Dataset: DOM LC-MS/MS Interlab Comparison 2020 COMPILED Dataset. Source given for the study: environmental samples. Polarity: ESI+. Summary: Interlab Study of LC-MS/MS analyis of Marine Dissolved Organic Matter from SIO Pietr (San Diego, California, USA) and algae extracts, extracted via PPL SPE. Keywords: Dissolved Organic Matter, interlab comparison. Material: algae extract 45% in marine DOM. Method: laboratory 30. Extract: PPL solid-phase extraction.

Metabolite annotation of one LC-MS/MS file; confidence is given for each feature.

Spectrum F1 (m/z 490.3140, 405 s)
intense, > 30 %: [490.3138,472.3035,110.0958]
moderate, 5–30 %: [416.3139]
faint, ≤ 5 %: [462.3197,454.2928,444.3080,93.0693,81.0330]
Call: Composition C28H44NO6+; not identified further.

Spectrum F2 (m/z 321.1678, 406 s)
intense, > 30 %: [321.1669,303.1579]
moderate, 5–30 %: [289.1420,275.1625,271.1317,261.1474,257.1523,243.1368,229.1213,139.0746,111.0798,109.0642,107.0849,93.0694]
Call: Composition C18H25O5+; not identified further.

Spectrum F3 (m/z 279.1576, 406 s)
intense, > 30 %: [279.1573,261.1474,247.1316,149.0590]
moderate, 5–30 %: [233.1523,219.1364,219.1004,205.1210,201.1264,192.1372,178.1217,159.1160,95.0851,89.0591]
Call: Composition C16H23O4+; not identified further.

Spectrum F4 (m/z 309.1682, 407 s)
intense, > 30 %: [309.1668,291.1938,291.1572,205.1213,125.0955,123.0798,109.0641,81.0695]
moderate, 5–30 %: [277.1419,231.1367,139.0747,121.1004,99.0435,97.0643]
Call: Composition C17H25O5+; not identified further.

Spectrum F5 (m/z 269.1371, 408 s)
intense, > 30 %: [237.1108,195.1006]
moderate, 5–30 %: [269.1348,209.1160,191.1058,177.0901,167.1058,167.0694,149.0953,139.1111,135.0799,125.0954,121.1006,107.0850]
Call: Composition C14H21O5+; not identified further.

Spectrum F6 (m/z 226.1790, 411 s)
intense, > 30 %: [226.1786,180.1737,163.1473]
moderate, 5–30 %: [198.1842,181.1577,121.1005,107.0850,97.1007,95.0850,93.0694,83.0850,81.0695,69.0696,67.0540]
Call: Composition C13H24NO2+; not identified further.

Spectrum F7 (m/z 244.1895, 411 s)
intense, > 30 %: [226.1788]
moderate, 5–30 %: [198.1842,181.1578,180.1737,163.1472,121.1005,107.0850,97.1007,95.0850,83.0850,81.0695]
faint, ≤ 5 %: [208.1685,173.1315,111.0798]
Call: Likely formula C13H25NO3 ([M+H]+, ion C13H26NO3+). Class: Fatty Acyls.
Possible structures for C13H25NO3 [M+H]+ (probability): 13-amino-13-oxotridecanoic acid, NC(=O)CCCCCCCCCCCC(=O)O (in silico), p=21% | other, p=79%

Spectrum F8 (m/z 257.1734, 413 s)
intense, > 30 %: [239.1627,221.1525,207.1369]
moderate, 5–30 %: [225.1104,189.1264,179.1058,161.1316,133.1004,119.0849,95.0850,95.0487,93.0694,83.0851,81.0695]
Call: Composition C14H25O4+; not identified further.

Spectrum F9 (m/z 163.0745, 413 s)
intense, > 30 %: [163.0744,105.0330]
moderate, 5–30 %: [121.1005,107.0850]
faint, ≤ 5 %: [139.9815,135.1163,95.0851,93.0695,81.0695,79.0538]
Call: Composition C10H11O2+; not identified further.

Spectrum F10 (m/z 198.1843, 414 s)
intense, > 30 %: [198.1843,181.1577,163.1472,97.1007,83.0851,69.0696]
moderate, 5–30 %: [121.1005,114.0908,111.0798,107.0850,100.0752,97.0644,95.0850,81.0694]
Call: Composition C12H24NO+; not identified further.

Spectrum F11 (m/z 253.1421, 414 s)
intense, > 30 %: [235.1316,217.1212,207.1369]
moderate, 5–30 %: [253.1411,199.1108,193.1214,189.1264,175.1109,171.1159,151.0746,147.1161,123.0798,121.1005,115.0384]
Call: Composition C14H21O4+; not identified further.

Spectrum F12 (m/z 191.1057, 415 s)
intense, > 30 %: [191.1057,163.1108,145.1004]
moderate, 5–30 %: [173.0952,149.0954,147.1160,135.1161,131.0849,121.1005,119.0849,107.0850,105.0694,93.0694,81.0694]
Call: Composition C12H15O2+; not identified further.

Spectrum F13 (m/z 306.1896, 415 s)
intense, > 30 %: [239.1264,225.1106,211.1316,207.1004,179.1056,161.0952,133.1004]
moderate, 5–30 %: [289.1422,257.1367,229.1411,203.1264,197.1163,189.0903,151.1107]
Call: Likely formula C14H24O6 ([M+NH4]+, ion C14H28NO6+).

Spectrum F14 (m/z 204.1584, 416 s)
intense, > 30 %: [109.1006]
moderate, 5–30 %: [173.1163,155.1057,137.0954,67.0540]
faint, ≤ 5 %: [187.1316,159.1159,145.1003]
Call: Composition C10H22NO3+; not identified further.

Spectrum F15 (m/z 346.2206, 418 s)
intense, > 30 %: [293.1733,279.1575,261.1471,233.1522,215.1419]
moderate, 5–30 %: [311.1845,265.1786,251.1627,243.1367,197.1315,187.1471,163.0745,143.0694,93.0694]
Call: Likely formula C17H28O6 ([M+NH4]+, ion C17H32NO6+).

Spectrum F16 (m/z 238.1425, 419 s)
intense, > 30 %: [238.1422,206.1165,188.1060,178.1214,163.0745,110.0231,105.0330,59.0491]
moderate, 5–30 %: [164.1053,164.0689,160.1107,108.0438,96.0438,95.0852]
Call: Composition C13H20NO3+; not identified further.

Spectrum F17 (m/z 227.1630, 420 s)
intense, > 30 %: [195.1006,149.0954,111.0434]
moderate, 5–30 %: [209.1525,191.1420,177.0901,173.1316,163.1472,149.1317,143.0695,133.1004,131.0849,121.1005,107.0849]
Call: Composition C13H23O3+; not identified further.

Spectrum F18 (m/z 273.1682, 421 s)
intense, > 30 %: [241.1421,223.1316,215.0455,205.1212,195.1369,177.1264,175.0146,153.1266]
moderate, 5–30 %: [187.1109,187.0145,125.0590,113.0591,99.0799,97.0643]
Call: Likely formula C14H24O5 ([M+H]+, ion C14H25O5+).

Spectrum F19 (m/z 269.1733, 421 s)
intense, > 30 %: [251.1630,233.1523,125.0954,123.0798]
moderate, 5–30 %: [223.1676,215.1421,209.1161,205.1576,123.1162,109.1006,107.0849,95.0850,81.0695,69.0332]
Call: Likely formula C15H24O4 ([M+H]+, ion C15H25O4+).

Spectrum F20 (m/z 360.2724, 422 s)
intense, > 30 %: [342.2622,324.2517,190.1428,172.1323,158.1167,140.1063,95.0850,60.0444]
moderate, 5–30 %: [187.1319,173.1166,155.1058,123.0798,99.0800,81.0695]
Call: Likely formula C19H37NO5 ([M+H]+, ion C19H38NO5+).
